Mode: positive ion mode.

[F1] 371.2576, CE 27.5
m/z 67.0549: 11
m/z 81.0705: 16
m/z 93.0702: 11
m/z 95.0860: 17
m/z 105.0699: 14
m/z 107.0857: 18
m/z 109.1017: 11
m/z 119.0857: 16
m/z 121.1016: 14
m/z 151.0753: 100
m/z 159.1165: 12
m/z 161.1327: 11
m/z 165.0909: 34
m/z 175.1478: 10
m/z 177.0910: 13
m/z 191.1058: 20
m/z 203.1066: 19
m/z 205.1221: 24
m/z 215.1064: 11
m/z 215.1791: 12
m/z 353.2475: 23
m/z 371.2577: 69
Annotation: Ion formula C24H35O3+; adduct and structure open. (p = 1.00).
Annotated peaks: 67.0549 = C5H7+ | 81.0705 = C6H9+ | 93.0702 = C7H9+ | 95.0860 = C7H11+ | 105.0699 = C8H9+ | 107.0857 = C8H11+ | 109.1017 = C8H13+ | 119.0857 = C9H11+ | 121.1016 = C9H13+ | 151.0753 = C9H11O2+ | 159.1165 = C12H15+ | 161.1327 = C12H17+ | 165.0909 = C10H13O2+ | 175.1478 = C13H19+ (C11H16O3 lost) | 177.0910 = C11H13O2+ (C13H22O lost) | 203.1066 = C13H15O2+ (C11H20O lost) | 205.1221 = C13H17O2+ (C11H18O lost) | 215.1064 = C14H15O2+ (C10H20O lost) | 215.1791 = C16H23+ (C8H12O3 lost) | 353.2475 = C24H33O2+ (H2O lost) | 371.2577 = precursor

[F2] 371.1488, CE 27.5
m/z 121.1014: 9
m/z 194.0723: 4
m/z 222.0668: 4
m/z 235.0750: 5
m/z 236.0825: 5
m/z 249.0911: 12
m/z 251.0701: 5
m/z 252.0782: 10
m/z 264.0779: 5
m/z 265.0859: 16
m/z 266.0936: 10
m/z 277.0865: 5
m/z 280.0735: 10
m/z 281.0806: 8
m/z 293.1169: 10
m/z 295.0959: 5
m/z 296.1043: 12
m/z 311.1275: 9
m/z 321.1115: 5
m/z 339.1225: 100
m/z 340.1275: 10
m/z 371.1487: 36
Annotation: Ion formula C21H23O6+; adduct and structure open. (p = 0.94).
Annotated peaks: 121.1014 = C9H13+ | 235.0750 = C16H11O2+ (C5H12O4 lost) | 249.0911 = C17H13O2+ (C4H10O4 lost) | 251.0701 = C16H11O3+ (C5H12O3 lost) | 252.0782 = C16H12O3+• | 265.0859 = C17H13O3+ (C4H10O3 lost) | 266.0936 = C17H14O3+• | 277.0865 = C18H13O3+ (C3H10O3 lost) | 281.0806 = C17H13O4+ (C4H10O2 lost) | 293.1169 = C19H17O3+ (C2H6O3 lost) | 295.0959 = C18H15O4+ (C3H8O2 lost) | 296.1043 = C18H16O4+• | 311.1275 = C19H19O4+ (C2H4O2 lost) | 321.1115 = C20H17O4+ (CH6O2 lost) | 339.1225 = C20H19O5+ (CH4O lost) | 371.1487 = precursor

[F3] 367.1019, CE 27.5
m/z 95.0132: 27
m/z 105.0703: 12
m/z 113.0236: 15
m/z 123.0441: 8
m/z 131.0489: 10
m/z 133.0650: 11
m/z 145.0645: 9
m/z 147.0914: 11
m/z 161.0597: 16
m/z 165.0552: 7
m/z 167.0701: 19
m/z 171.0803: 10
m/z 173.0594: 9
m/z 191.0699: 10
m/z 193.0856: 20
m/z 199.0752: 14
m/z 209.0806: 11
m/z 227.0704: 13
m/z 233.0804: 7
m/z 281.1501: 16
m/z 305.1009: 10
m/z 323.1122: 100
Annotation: Ion formula probably C17H19O9+. (p = 0.85).
Annotated peaks: 95.0132 = C5H3O2+ | 105.0703 = C8H9+ | 113.0236 = C5H5O3+ | 123.0441 = C7H7O2+ | 131.0489 = C9H7O+ | 133.0650 = C9H9O+ | 145.0645 = C10H9O+ | 161.0597 = C10H9O2+ | 165.0552 = C9H9O3+ | 167.0701 = C9H11O3+ | 171.0803 = C12H11O+ (C5H8O8 lost) | 173.0594 = C11H9O2+ (C6H10O7 lost) | 191.0699 = C11H11O3+ (C6H8O6 lost) | 193.0856 = C11H13O3+ (C6H6O6 lost) | 199.0752 = C13H11O2+ (C4H8O7 lost) | 209.0806 = C11H13O4+ (C6H6O5 lost) | 227.0704 = C14H11O3+ (C3H8O6 lost) | 233.0804 = C13H13O4+ (C4H6O5 lost) | 323.1122 = C16H19O7+ (CO2 lost)

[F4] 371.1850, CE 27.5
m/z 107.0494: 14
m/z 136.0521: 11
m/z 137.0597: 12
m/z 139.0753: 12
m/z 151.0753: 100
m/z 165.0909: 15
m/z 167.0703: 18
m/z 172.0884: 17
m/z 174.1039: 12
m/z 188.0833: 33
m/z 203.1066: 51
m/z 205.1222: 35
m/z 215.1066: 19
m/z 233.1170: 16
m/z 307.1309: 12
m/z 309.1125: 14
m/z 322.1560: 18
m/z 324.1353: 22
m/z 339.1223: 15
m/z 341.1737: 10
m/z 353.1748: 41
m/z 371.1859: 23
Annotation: Ion formula C22H27O5+; adduct and structure open. (p = 1.00).
Annotated peaks: 107.0494 = C7H7O+ | 136.0521 = C8H8O2+• | 137.0597 = C8H9O2+ | 139.0753 = C8H11O2+ | 151.0753 = C9H11O2+ | 165.0909 = C10H13O2+ | 167.0703 = C9H11O3+ | 172.0884 = C12H12O+• | 174.1039 = C12H14O+• | 188.0833 = C12H12O2+• | 203.1066 = C13H15O2+ (C9H12O3 lost) | 205.1222 = C13H17O2+ (C9H10O3 lost) | 215.1066 = C14H15O2+ (C8H12O3 lost) | 233.1170 = C14H17O3+ (C8H10O2 lost) | 309.1125 = C19H17O4+ (C3H10O lost) | 322.1560 = C21H22O3+• | 324.1353 = C20H20O4+• | 353.1748 = C22H25O4+ (H2O lost) | 371.1859 = precursor

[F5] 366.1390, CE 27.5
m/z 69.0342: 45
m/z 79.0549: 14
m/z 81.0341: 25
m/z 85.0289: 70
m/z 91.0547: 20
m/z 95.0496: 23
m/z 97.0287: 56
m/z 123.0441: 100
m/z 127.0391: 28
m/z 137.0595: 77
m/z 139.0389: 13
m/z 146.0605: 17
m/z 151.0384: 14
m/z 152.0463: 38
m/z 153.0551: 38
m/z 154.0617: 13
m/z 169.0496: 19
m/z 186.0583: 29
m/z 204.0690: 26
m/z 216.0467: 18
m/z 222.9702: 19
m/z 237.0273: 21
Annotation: Likely formula C14H20O10 ([M+NH4]+, ion C14H24NO10+). (p = 0.97).
Annotated peaks: 69.0342 = C4H5O+ | 79.0549 = C6H7+ | 81.0341 = C5H5O+ | 85.0289 = C4H5O2+ | 91.0547 = C7H7+ | 95.0496 = C6H7O+ | 97.0287 = C5H5O2+ | 123.0441 = C7H7O2+ | 127.0391 = C6H7O3+ | 137.0595 = C8H9O2+ | 139.0389 = C7H7O3+ | 151.0384 = C8H7O3+ | 152.0463 = C8H8O3+• | 153.0551 = C8H9O3+ | 154.0617 = C8H10O3+• | 169.0496 = C8H9O4+ (C6H15NO6 lost)
Candidates for C14H20O10 [M+NH4]+, with the chance of each: OCC1OC(OCCc2cc(O)c(O)c(O)c2O)C(O)C(O)C1O (13%) | OCC1OC(OCCc2ccc(O)c(O)c2)C(O)(O)C(O)(O)C1O (7%) | OCC1OC(OOCC(O)c2ccc(O)c(O)c2)C(O)C(O)C1O (in silico) (5%) | OCC1OC(OC2OC=CC3(O)C(O)C4OC4C23)C(O)C(O)C1O (3%) | not listed (72%)

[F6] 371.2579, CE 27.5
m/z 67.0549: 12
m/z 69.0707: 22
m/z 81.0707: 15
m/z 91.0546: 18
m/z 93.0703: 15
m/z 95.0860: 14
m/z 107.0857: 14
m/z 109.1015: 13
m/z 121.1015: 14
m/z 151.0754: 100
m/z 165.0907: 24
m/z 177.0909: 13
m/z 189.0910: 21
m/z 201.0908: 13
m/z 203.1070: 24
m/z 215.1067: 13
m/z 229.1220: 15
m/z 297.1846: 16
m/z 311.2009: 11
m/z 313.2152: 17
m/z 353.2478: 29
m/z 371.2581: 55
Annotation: Ion formula C24H35O3+; adduct and structure open. (p = 1.00).
Annotated peaks: 67.0549 = C5H7+ | 69.0707 = C5H9+ | 81.0707 = C6H9+ | 91.0546 = C7H7+ | 93.0703 = C7H9+ | 95.0860 = C7H11+ | 107.0857 = C8H11+ | 109.1015 = C8H13+ | 121.1015 = C9H13+ | 151.0754 = C9H11O2+ | 165.0907 = C10H13O2+ | 177.0909 = C11H13O2+ (C13H22O lost) | 189.0910 = C12H13O2+ (C12H22O lost) | 201.0908 = C13H13O2+ (C11H22O lost) | 203.1070 = C13H15O2+ (C11H20O lost) | 215.1067 = C14H15O2+ (C10H20O lost) | 229.1220 = C15H17O2+ (C9H18O lost) | 297.1846 = C20H25O2+ (C4H10O lost) | 311.2009 = C21H27O2+ (C3H8O lost) | 353.2478 = C24H33O2+ (H2O lost) | 371.2581 = precursor

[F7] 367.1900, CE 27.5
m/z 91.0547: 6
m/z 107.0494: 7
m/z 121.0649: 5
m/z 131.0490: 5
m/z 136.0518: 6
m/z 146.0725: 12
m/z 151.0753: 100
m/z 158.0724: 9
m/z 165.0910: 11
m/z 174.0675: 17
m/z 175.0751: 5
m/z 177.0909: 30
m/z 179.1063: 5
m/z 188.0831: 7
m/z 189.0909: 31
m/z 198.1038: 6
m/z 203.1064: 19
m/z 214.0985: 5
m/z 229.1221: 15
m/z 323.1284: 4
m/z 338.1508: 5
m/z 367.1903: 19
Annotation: Ion formula C23H27O4+; adduct and structure open. (p = 0.97).
Annotated peaks: 91.0547 = C7H7+ | 107.0494 = C7H7O+ | 121.0649 = C8H9O+ | 131.0490 = C9H7O+ | 146.0725 = C10H10O+• | 151.0753 = C9H11O2+ | 165.0910 = C10H13O2+ | 174.0675 = C11H10O2+• | 175.0751 = C11H11O2+ (C12H16O2 lost) | 177.0909 = C11H13O2+ (C12H14O2 lost) | 179.1063 = C11H15O2+ (C12H12O2 lost) | 189.0909 = C12H13O2+ (C11H14O2 lost) | 203.1064 = C13H15O2+ (C10H12O2 lost) | 229.1221 = C15H17O2+ (C8H10O2 lost) | 323.1284 = C20H19O4+ (C3H8 lost) | 367.1903 = precursor

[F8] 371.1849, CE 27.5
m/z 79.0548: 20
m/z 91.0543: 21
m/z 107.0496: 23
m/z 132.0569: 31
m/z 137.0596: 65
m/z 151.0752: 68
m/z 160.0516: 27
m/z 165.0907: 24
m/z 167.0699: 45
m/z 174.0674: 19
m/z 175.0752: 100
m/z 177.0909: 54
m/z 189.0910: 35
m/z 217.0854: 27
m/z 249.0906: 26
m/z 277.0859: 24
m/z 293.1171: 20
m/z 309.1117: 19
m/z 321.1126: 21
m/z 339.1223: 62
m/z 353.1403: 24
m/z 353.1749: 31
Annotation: Ion formula C22H27O5+; adduct and structure open. (p = 0.99).
Annotated peaks: 79.0548 = C6H7+ | 91.0543 = C7H7+ | 107.0496 = C7H7O+ | 132.0569 = C9H8O+• | 137.0596 = C8H9O2+ | 151.0752 = C9H11O2+ | 160.0516 = C10H8O2+• | 165.0907 = C10H13O2+ | 167.0699 = C9H11O3+ | 174.0674 = C11H10O2+• | 175.0752 = C11H11O2+ (C11H16O3 lost) | 177.0909 = C11H13O2+ (C11H14O3 lost) | 189.0910 = C12H13O2+ (C10H14O3 lost) | 217.0854 = C13H13O3+ (C9H14O2 lost) | 293.1171 = C19H17O3+ (C3H10O2 lost) | 309.1117 = C19H17O4+ (C3H10O lost) | 353.1749 = C22H25O4+ (H2O lost)

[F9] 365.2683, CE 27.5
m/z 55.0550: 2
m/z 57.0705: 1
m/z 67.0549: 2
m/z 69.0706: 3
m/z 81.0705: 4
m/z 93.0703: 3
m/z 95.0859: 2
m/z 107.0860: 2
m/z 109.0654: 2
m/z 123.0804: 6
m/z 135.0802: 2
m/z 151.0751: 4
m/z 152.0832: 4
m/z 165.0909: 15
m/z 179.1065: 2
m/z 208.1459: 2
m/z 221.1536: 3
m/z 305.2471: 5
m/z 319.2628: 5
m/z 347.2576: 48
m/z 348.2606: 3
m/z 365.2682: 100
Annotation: Ion formula C22H37O4+; adduct and structure open. (p = 0.99).
Annotated peaks: 67.0549 = C5H7+ | 69.0706 = C5H9+ | 81.0705 = C6H9+ | 93.0703 = C7H9+ | 107.0860 = C8H11+ | 109.0654 = C7H9O+ | 123.0804 = C8H11O+ | 151.0751 = C9H11O2+ | 165.0909 = C10H13O2+ | 179.1065 = C11H15O2+ (C11H22O2 lost) | 221.1536 = C14H21O2+ (C8H16O2 lost) | 305.2471 = C20H33O2+ (C2H4O2 lost) | 319.2628 = C21H35O2+ (CH2O2 lost) | 347.2576 = C22H35O3+ (H2O lost) | 365.2682 = precursor

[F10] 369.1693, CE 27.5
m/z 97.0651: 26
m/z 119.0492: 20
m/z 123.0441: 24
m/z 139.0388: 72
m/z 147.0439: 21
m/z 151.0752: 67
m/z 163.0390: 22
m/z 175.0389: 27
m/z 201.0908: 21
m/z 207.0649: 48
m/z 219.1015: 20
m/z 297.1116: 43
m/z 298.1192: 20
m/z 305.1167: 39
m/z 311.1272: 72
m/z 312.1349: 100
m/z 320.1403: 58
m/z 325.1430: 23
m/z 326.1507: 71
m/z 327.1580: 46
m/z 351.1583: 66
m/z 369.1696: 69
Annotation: Ion formula C22H25O5+; adduct and structure open. (p = 1.00).
Annotated peaks: 97.0651 = C6H9O+ | 119.0492 = C8H7O+ | 123.0441 = C7H7O2+ | 139.0388 = C7H7O3+ | 147.0439 = C9H7O2+ | 151.0752 = C9H11O2+ | 163.0390 = C9H7O3+ | 175.0389 = C10H7O3+ (C12H18O2 lost) | 201.0908 = C13H13O2+ (C9H12O3 lost) | 207.0649 = C11H11O4+ (C11H14O lost) | 219.1015 = C13H15O3+ (C9H10O2 lost) | 297.1116 = C18H17O4+ (C4H8O lost) | 298.1192 = C18H18O4+• | 305.1167 = C20H17O3+ (C2H8O2 lost) | 311.1272 = C19H19O4+ (C3H6O lost) | 312.1349 = C19H20O4+• | 320.1403 = C21H20O3+• | 325.1430 = C20H21O4+ (C2H4O lost) | 326.1507 = C20H22O4+• | 351.1583 = C22H23O4+ (H2O lost) | 369.1696 = precursor

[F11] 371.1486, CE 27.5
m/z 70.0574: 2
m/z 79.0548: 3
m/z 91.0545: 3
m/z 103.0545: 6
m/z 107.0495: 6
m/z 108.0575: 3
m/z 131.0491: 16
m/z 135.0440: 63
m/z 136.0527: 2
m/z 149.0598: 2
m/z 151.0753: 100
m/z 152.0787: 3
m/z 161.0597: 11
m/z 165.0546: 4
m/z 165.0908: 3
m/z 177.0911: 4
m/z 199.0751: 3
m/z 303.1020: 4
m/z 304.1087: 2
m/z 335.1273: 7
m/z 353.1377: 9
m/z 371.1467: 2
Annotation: [M+H]+ of 4-(1,3-benzodioxol-5-ylmethyl)-3-[(3,4-dimethoxyphenyl)methyl]oxolan-2-one (C21H22O6); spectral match. COc1ccc(CC2C(=O)OCC2Cc2ccc3c(c2)OCO3)cc1OC Regioisomers cannot be ruled out by MS2. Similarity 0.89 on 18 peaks.
Annotated peaks: 103.0545 = C8H7+ | 107.0495 = C7H7O+ hydroxybenzyl | 131.0491 = C9H7O+ | 135.0440 = C8H7O2+ methylenedioxybenzyl or methoxybenzoyl | 149.0598 = C9H9O2+ | 151.0753 = C9H11O2+ (piece *Cc1ccc(OC)c(OC)c1) | 161.0597 = C10H9O2+ | 165.0908 = C10H13O2+ | 177.0911 = C11H13O2+ (C10H10O4 lost) | 199.0751 = C13H11O2+ (C8H12O4 lost) | 303.1020 = C20H15O3+ (CH8O3 lost) | 335.1273 = C21H19O4+ (2 H2O lost) | 353.1377 = C21H21O5+ (H2O lost) | 371.1467 = precursor

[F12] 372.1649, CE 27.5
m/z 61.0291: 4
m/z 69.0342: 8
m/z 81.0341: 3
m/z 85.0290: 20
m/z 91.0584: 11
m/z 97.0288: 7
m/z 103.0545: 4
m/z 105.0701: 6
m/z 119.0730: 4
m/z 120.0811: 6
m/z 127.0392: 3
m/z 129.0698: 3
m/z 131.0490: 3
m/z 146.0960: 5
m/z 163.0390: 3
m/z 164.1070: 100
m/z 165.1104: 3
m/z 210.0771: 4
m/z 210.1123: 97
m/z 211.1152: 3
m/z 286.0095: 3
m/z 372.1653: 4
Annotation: Likely formula C17H25NO8 ([M+H]+, ion C17H26NO8+). Likely class: Carboxylic acids and derivatives. (p = 0.98).
Annotated peaks: 69.0342 = C4H5O+ | 85.0290 = C4H5O2+ | 97.0288 = C5H5O2+ | 105.0701 = C8H9+ | 120.0811 = C8H10N+ | 146.0960 = C10H12N+ | 164.1070 = C10H14NO+ | 210.0771 = C10H12NO4+ (C7H14O4 lost) | 210.1123 = C11H16NO3+ (C6H10O5 lost) | 372.1653 = precursor
Candidates for C17H25NO8 [M+H]+, with the chance of each: O=C(O)C(Cc1ccccc1)NCCOC1OC(CO)C(O)C(O)C1O (in silico) (21%) | not listed (79%)

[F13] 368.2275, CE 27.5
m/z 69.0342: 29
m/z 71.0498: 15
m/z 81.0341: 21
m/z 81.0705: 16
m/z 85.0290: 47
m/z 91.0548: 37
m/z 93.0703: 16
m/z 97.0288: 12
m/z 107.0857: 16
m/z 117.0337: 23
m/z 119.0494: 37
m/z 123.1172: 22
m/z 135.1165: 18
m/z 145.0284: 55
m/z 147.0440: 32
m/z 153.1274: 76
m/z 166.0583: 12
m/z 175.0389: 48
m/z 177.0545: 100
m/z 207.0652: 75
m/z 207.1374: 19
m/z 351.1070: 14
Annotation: Likely formula C16H30O8 ([M+NH4]+, ion C16H34NO8+). (p = 0.95).
Annotated peaks: 69.0342 = C4H5O+ | 71.0498 = C4H7O+ | 81.0341 = C5H5O+ | 81.0705 = C6H9+ | 85.0290 = C4H5O2+ | 91.0548 = C7H7+ | 93.0703 = C7H9+ | 97.0288 = C5H5O2+ | 107.0857 = C8H11+ | 117.0337 = C8H5O+ | 119.0494 = C8H7O+ | 123.1172 = C9H15+ | 135.1165 = C10H15+ | 145.0284 = C9H5O2+ | 147.0440 = C9H7O2+ | 153.1274 = C10H17O+ | 175.0389 = C10H7O3+ (C6H27NO5 lost) | 177.0545 = C10H9O3+ (C6H25NO5 lost) | 207.1374 = C13H19O2+ (C3H15NO6 lost)

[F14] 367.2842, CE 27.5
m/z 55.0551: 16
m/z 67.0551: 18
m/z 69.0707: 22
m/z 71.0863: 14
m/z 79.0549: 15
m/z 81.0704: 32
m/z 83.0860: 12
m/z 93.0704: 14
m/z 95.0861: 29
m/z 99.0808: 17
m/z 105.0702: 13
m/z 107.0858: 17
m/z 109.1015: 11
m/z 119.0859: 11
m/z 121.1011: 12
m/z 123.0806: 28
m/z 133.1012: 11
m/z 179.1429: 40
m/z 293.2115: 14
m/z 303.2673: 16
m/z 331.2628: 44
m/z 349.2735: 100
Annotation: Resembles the [M+H-H2O]+ spectrum of FA 18:2;O3 (m/z 311.2217); the precursor differs by +C4H8. Ion formula C22H39O4+. The formula is firmer than the structure.
Annotated peaks: 55.0551 = C4H7+ | 67.0551 = C5H7+ | 69.0707 = C5H9+ | 79.0549 = C6H7+ | 81.0704 = C6H9+ | 83.0860 = C6H11+ | 93.0704 = C7H9+ | 95.0861 = C7H11+ | 105.0702 = C8H9+ | 107.0858 = C8H11+ | 109.1015 = C8H13+ | 119.0859 = C9H11+ | 121.1011 = C9H13+ | 123.0806 = C8H11O+ | 133.1012 = C10H13+ | 179.1429 = C12H19O+ (C10H20O3 lost) | 293.2115 = C18H29O3+ (C4H10O lost) | 331.2628 = C22H35O2+ (2 H2O lost) | 349.2735 = C22H37O3+ (H2O lost)

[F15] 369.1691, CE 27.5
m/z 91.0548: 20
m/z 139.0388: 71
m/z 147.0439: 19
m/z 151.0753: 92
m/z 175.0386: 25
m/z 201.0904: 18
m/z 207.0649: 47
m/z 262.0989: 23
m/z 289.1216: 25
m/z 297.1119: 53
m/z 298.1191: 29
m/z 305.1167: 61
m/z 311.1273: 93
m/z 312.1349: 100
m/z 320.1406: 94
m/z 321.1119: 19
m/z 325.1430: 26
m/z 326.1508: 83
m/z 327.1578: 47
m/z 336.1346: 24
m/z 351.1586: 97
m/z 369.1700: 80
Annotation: Ion formula C22H25O5+; adduct and structure open. (p = 1.00).
Annotated peaks: 91.0548 = C7H7+ | 139.0388 = C7H7O3+ | 147.0439 = C9H7O2+ | 151.0753 = C9H11O2+ | 175.0386 = C10H7O3+ (C12H18O2 lost) | 201.0904 = C13H13O2+ (C9H12O3 lost) | 207.0649 = C11H11O4+ (C11H14O lost) | 262.0989 = C18H14O2+• | 289.1216 = C20H17O2+ (C2H8O3 lost) | 297.1119 = C18H17O4+ (C4H8O lost) | 305.1167 = C20H17O3+ (C2H8O2 lost) | 311.1273 = C19H19O4+ (C3H6O lost) | 312.1349 = C19H20O4+• | 320.1406 = C21H20O3+• | 321.1119 = C20H17O4+ (C2H8O lost) | 325.1430 = C20H21O4+ (C2H4O lost) | 326.1508 = C20H22O4+• | 351.1586 = C22H23O4+ (H2O lost) | 369.1700 = precursor

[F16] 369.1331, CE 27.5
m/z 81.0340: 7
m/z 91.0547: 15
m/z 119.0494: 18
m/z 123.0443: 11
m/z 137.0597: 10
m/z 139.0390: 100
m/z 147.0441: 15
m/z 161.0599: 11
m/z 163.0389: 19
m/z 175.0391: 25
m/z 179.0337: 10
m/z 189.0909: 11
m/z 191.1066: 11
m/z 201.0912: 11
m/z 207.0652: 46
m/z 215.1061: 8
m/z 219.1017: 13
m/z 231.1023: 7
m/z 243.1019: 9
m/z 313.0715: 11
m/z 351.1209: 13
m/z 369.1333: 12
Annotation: Ion formula C21H21O6+; adduct and structure open. (p = 0.99).
Annotated peaks: 81.0340 = C5H5O+ | 91.0547 = C7H7+ | 119.0494 = C8H7O+ | 123.0443 = C7H7O2+ | 137.0597 = C8H9O2+ | 139.0390 = C7H7O3+ | 147.0441 = C9H7O2+ | 161.0599 = C10H9O2+ | 163.0389 = C9H7O3+ | 175.0391 = C10H7O3+ (C11H14O3 lost) | 179.0337 = C9H7O4+ (C12H14O2 lost) | 189.0909 = C12H13O2+ (C9H8O4 lost) | 191.1066 = C12H15O2+ (C9H6O4 lost) | 201.0912 = C13H13O2+ (C8H8O4 lost) | 207.0652 = C11H11O4+ (C10H10O2 lost) | 215.1061 = C14H15O2+ (C7H6O4 lost) | 219.1017 = C13H15O3+ (C8H6O3 lost) | 231.1023 = C14H15O3+ (C7H6O3 lost) | 243.1019 = C15H15O3+ (C6H6O3 lost) | 313.0715 = C17H13O6+ (C4H8 lost) | 369.1333 = precursor

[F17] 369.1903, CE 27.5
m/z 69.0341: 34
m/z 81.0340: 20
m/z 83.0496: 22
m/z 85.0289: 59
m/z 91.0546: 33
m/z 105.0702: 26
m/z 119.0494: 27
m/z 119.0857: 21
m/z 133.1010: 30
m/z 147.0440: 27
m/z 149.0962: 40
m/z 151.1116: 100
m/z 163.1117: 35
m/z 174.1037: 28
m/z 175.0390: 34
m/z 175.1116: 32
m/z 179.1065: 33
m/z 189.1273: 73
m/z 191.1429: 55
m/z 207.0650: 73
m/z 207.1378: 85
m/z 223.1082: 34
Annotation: Ion formula C19H29O7+; adduct and structure open. (p = 0.99).
Annotated peaks: 69.0341 = C4H5O+ | 81.0340 = C5H5O+ | 83.0496 = C5H7O+ | 85.0289 = C4H5O2+ | 91.0546 = C7H7+ | 105.0702 = C8H9+ | 119.0494 = C8H7O+ | 119.0857 = C9H11+ | 133.1010 = C10H13+ | 147.0440 = C9H7O2+ | 149.0962 = C10H13O+ | 151.1116 = C10H15O+ | 163.1117 = C11H15O+ | 174.1037 = C12H14O+• | 175.0390 = C10H7O3+ (C9H22O4 lost) | 175.1116 = C12H15O+ (C7H14O6 lost) | 179.1065 = C11H15O2+ (C8H14O5 lost) | 189.1273 = C13H17O+ (C6H12O6 lost) | 191.1429 = C13H19O+ (C6H10O6 lost) | 207.0650 = C11H11O4+ (C8H18O3 lost) | 207.1378 = C13H19O2+ (C6H10O5 lost)

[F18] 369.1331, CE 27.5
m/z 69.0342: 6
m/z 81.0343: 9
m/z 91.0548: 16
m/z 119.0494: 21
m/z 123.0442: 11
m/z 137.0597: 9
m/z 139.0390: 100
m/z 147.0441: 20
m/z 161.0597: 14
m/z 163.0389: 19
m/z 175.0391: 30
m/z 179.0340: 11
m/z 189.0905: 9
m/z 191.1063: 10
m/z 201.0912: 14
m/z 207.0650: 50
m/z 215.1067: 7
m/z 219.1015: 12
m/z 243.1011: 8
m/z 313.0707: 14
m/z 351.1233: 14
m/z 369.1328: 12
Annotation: Ion formula C21H21O6+; adduct and structure open. (p = 0.99).
Annotated peaks: 69.0342 = C4H5O+ | 81.0343 = C5H5O+ | 91.0548 = C7H7+ | 119.0494 = C8H7O+ | 123.0442 = C7H7O2+ | 137.0597 = C8H9O2+ | 139.0390 = C7H7O3+ | 147.0441 = C9H7O2+ | 161.0597 = C10H9O2+ | 163.0389 = C9H7O3+ | 175.0391 = C10H7O3+ (C11H14O3 lost) | 179.0340 = C9H7O4+ (C12H14O2 lost) | 189.0905 = C12H13O2+ (C9H8O4 lost) | 191.1063 = C12H15O2+ (C9H6O4 lost) | 201.0912 = C13H13O2+ (C8H8O4 lost) | 207.0650 = C11H11O4+ (C10H10O2 lost) | 215.1067 = C14H15O2+ (C7H6O4 lost) | 219.1015 = C13H15O3+ (C8H6O3 lost) | 243.1011 = C15H15O3+ (C6H6O3 lost) | 313.0707 = C17H13O6+ (C4H8 lost) | 351.1233 = C21H19O5+ (H2O lost) | 369.1328 = precursor

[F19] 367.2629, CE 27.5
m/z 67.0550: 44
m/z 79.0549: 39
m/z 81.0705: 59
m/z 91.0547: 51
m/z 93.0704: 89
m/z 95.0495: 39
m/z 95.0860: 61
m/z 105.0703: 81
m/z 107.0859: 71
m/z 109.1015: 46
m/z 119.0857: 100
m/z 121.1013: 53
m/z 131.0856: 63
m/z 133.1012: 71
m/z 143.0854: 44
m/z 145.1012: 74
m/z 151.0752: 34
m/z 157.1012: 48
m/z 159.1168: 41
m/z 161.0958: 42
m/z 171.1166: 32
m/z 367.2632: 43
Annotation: Ion formula C25H35O2+; adduct and structure open. Likely class: Prenol lipids. (p = 0.99).
Annotated peaks: 67.0550 = C5H7+ | 79.0549 = C6H7+ | 81.0705 = C6H9+ | 91.0547 = C7H7+ | 93.0704 = C7H9+ | 95.0495 = C6H7O+ | 95.0860 = C7H11+ | 105.0703 = C8H9+ | 107.0859 = C8H11+ | 109.1015 = C8H13+ | 119.0857 = C9H11+ | 121.1013 = C9H13+ | 131.0856 = C10H11+ | 133.1012 = C10H13+ | 143.0854 = C11H11+ | 145.1012 = C11H13+ | 151.0752 = C9H11O2+ | 157.1012 = C12H13+ | 159.1168 = C12H15+ | 161.0958 = C11H13O+ | 171.1166 = C13H15+ (C12H20O2 lost) | 367.2632 = precursor

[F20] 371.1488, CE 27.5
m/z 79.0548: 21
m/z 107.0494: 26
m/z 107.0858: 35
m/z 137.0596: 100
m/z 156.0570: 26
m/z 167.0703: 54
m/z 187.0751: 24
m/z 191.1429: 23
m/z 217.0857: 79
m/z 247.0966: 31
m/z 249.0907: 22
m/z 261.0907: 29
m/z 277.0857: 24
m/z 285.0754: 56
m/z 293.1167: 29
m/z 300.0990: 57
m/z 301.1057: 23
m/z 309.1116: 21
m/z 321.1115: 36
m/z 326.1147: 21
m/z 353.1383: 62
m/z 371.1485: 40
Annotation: Ion formula C21H23O6+; adduct and structure open. (p = 0.99).
Annotated peaks: 79.0548 = C6H7+ | 107.0494 = C7H7O+ | 107.0858 = C8H11+ | 137.0596 = C8H9O2+ | 156.0570 = C11H8O+• | 167.0703 = C9H11O3+ | 187.0751 = C12H11O2+ (C9H12O4 lost) | 191.1429 = C13H19O+ (C8H4O5 lost) | 217.0857 = C13H13O3+ (C8H10O3 lost) | 247.0966 = C14H15O4+ (C7H8O2 lost) | 249.0907 = C17H13O2+ (C4H10O4 lost) | 261.0907 = C18H13O2+ (C3H10O4 lost) | 277.0857 = C18H13O3+ (C3H10O3 lost) | 285.0754 = C16H13O5+ (C5H10O lost) | 293.1167 = C19H17O3+ (C2H6O3 lost) | 300.0990 = C17H16O5+• | 309.1116 = C19H17O4+ (C2H6O2 lost) | 321.1115 = C20H17O4+ (CH6O2 lost) | 326.1147 = C19H18O5+• | 353.1383 = C21H21O5+ (H2O lost) | 371.1485 = precursor

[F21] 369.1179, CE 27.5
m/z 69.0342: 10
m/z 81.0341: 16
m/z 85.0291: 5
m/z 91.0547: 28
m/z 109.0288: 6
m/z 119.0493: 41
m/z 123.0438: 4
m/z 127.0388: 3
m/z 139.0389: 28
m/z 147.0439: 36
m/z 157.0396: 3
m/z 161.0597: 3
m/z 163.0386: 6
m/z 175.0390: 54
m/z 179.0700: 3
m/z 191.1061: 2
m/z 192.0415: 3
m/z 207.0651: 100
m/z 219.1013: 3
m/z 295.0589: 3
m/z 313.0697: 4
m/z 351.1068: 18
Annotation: Ion formula C17H21O9+; adduct and structure open. (p = 1.00).
Annotated peaks: 69.0342 = C4H5O+ | 81.0341 = C5H5O+ | 85.0291 = C4H5O2+ | 91.0547 = C7H7+ | 109.0288 = C6H5O2+ | 119.0493 = C8H7O+ | 139.0389 = C7H7O3+ | 147.0439 = C9H7O2+ | 163.0386 = C9H7O3+ | 175.0390 = C10H7O3+ (C7H14O6 lost) | 207.0651 = C11H11O4+ (C6H10O5 lost) | 351.1068 = C17H19O8+ (H2O lost)

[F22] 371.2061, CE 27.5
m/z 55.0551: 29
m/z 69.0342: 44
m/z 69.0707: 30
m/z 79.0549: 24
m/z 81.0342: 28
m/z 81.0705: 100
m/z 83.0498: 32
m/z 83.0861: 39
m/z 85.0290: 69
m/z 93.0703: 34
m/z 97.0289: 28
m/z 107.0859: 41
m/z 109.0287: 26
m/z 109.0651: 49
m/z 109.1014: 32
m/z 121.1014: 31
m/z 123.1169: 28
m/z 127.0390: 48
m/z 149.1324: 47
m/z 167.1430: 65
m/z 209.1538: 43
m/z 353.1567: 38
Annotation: Ion formula C19H31O7+; adduct and structure open. (p = 1.00).
Annotated peaks: 55.0551 = C4H7+ | 69.0342 = C4H5O+ | 69.0707 = C5H9+ | 79.0549 = C6H7+ | 81.0342 = C5H5O+ | 81.0705 = C6H9+ | 83.0498 = C5H7O+ | 83.0861 = C6H11+ | 85.0290 = C4H5O2+ | 93.0703 = C7H9+ | 97.0289 = C5H5O2+ | 107.0859 = C8H11+ | 109.0287 = C6H5O2+ | 109.0651 = C7H9O+ | 109.1014 = C8H13+ | 121.1014 = C9H13+ | 123.1169 = C9H15+ | 127.0390 = C6H7O3+ | 149.1324 = C11H17+ | 167.1430 = C11H19O+ | 209.1538 = C13H21O2+ (C6H10O5 lost)

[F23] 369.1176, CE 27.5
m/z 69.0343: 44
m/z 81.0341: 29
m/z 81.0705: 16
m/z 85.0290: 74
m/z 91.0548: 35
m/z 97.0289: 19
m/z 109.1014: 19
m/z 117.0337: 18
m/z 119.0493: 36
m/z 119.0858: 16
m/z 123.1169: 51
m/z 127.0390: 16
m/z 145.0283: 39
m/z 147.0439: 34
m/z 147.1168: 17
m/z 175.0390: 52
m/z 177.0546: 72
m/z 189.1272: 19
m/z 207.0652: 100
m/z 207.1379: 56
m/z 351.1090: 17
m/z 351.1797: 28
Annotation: Ion formula C17H21O9+; adduct and structure open. (p = 0.98).
Annotated peaks: 69.0343 = C4H5O+ | 81.0341 = C5H5O+ | 81.0705 = C6H9+ | 85.0290 = C4H5O2+ | 91.0548 = C7H7+ | 97.0289 = C5H5O2+ | 109.1014 = C8H13+ | 117.0337 = C8H5O+ | 119.0493 = C8H7O+ | 119.0858 = C9H11+ | 123.1169 = C9H15+ | 127.0390 = C6H7O3+ | 145.0283 = C9H5O2+ | 147.0439 = C9H7O2+ | 147.1168 = C11H15+ | 175.0390 = C10H7O3+ (C7H14O6 lost) | 177.0546 = C10H9O3+ (C7H12O6 lost) | 189.1272 = C13H17O+ (C4H4O8 lost) | 207.0652 = C11H11O4+ (C6H10O5 lost) | 207.1379 = C13H19O2+ (C4H2O7 lost)
Candidates for C17H22O10 [M+H-H2O]+, with the chance of each: Sinapic acid O-glucoside, COc1cc(C=CC(=O)O)cc(OC)c1OC1OC(CO)C(O)C(O)C1O (5%) | COc1cc(C=CC(=O)OCC(O)C(O)C(O)C(O)C=O)cc(OC)c1O (4%) | Sinapoylhexoside, COc1cc(C=CC(=O)OC2OC(CO)C(O)C(O)C2O)cc(OC)c1O (3%) | not listed (88%)

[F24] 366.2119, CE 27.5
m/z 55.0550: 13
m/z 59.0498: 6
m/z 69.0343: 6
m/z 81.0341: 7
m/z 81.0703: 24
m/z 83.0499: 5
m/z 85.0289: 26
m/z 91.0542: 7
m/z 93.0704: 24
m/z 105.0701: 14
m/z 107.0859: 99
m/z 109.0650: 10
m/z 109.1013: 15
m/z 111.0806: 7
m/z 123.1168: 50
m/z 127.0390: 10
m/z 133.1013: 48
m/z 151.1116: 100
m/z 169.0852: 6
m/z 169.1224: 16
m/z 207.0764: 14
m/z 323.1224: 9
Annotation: Likely formula C16H28O8 ([M+NH4]+, ion C16H32NO8+). (p = 0.95).
Annotated peaks: 55.0550 = C4H7+ | 59.0498 = C3H7O+ | 69.0343 = C4H5O+ | 81.0341 = C5H5O+ | 81.0703 = C6H9+ | 83.0499 = C5H7O+ | 85.0289 = C4H5O2+ | 91.0542 = C7H7+ | 93.0704 = C7H9+ | 105.0701 = C8H9+ | 107.0859 = C8H11+ | 109.0650 = C7H9O+ | 109.1013 = C8H13+ | 111.0806 = C7H11O+ | 123.1168 = C9H15+ | 127.0390 = C6H7O3+ | 133.1013 = C10H13+ | 151.1116 = C10H15O+ | 169.0852 = C9H13O3+ (C7H19NO5 lost) | 169.1224 = C10H17O2+ (C6H15NO6 lost)

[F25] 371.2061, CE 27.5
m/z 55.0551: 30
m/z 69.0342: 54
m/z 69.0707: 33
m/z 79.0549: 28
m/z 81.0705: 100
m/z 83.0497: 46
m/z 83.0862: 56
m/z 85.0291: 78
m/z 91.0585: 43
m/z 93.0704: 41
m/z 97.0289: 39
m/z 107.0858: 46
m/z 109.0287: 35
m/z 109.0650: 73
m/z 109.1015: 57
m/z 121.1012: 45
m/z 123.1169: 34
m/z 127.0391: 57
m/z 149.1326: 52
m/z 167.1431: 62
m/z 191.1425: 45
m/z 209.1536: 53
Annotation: Ion formula C19H31O7+; adduct and structure open. (p = 0.99).
Annotated peaks: 55.0551 = C4H7+ | 69.0342 = C4H5O+ | 69.0707 = C5H9+ | 79.0549 = C6H7+ | 81.0705 = C6H9+ | 83.0497 = C5H7O+ | 83.0862 = C6H11+ | 85.0291 = C4H5O2+ | 93.0704 = C7H9+ | 97.0289 = C5H5O2+ | 107.0858 = C8H11+ | 109.0287 = C6H5O2+ | 109.0650 = C7H9O+ | 109.1015 = C8H13+ | 121.1012 = C9H13+ | 123.1169 = C9H15+ | 127.0391 = C6H7O3+ | 149.1326 = C11H17+ | 167.1431 = C11H19O+ | 191.1425 = C13H19O+ (C6H12O6 lost) | 209.1536 = C13H21O2+ (C6H10O5 lost)

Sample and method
Study organism: Cinnamomum camphora
Acquired on: Q Exactive
Title: Reference metabolome of Cinnamomum camphora, several tissues, redundant spectra removed
